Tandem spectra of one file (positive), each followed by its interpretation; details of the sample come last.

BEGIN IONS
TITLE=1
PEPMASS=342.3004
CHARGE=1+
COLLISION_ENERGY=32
151.1479 100 C11H19+ (loss of C9H21NO3)
109.1011 82 C8H13+
215.1638 63 C12H23O3+ (loss of C8H17N)
95.0853 62 C7H11+
325.2722 54 C20H37O3+ (loss of NH3)
307.2631 42 C20H35O2+ (loss of H2O + NH3)
123.1165 40
69.0698 40 C5H9+
123.0801 38
325.2011 36
81.0698 28 C6H9+
121.1012 27
223.1326 27
97.0645 24 C6H9O+
END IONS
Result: Ion C20H40NO3+, likely [M+NH4]+ of C20H36O3; structure open. tR 3.0 min.

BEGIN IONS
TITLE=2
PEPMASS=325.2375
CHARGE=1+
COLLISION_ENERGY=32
109.1010 100 C8H13+
123.0801 58
307.2259 57 C19H31O3+ (loss of H2O)
289.2158 53 C19H29O2+ (loss of 2 H2O)
279.2317 48 C18H31O2+ (loss of CH2O2)
121.1010 46
95.0855 44 C7H11+
97.0647 34 C6H9O+
69.0698 32 C5H9+
267.1591 32 C15H23O4+ (loss of C4H10)
325.2357 29 C19H33O4+ precursor
139.1113 27 C9H15O+ (loss of C10H18O3)
81.0698 26 C6H9+
111.0440 25 C6H7O2+
END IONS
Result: Composition C19H33O4+; not identified further. tR 2.8 min.

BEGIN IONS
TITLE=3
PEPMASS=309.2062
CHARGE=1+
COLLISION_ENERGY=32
123.0801 100
251.1637 73 C15H23O3+ (loss of C3H6O)
121.1009 46
109.1010 33 C8H13+
111.0802 26 C7H11O+ (loss of C11H18O3)
95.0854 24 C7H11+
139.1113 23 C9H15O+ (loss of C9H14O3)
113.0593 23 C6H9O2+ (loss of C12H20O2)
163.1114 22 C11H15O+ (loss of C7H14O3)
309.2056 22 C18H29O4+ precursor
69.0698 19 C5H9+
291.1946 19 C18H27O3+ (loss of H2O)
123.1162 15
159.1168 15 C12H15+ (loss of C6H14O4)
END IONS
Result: Composition C18H29O4+; not identified further. tR 2.9 min.

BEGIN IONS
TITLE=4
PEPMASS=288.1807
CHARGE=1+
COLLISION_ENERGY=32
88.0755 100
106.0860 81
99.0439 79 C5H7O2+ (loss of C9H19NO3)
111.0803 77 C7H11O+ (loss of C7H15NO4)
113.0595 74 C6H9O2+ (loss of C8H17NO3)
97.0648 72 C6H9O+ (loss of C8H17NO4)
123.0802 65
70.0650 64
57.0700 59 C4H9+
253.1428 48 C14H21O4+ (loss of H2O + NH3)
95.0853 42 C7H11+ (loss of C7H15NO5)
101.0597 42 C5H9O2+ (loss of C9H17NO3)
109.1010 42 C8H13+ (loss of C6H13NO5)
270.2786 37
END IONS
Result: Composition C14H26NO5+; not identified further. tR 2.9 min.

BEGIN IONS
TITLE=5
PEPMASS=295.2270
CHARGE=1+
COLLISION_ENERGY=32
295.2264 100 C18H31O3+ precursor
149.1323 44 C11H17+ (loss of C7H14O3)
109.1011 29 C8H13+ (loss of C10H18O3)
277.2156 15 C18H29O2+ (loss of H2O)
95.0854 12 C7H11+
69.0698 11 C5H9+
121.1010 10
107.0854 10 C8H11+ (loss of C10H20O3)
137.0957 8 C9H13O+ (loss of C9H18O2)
191.1790 7 C14H23+ (loss of C4H8O3)
123.1164 7
135.1163 7 C10H15+ (loss of C8H16O3)
123.0800 7
83.0856 6 C6H11+
END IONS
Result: Composition C18H31O3+; not identified further. tR 2.8 min.

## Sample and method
Organism or sample type: Mus musculus
Acquired on: Thermo Q Exactive HF hybrid Orbitrap
Material: liver
Medium: standard chow diet
Title: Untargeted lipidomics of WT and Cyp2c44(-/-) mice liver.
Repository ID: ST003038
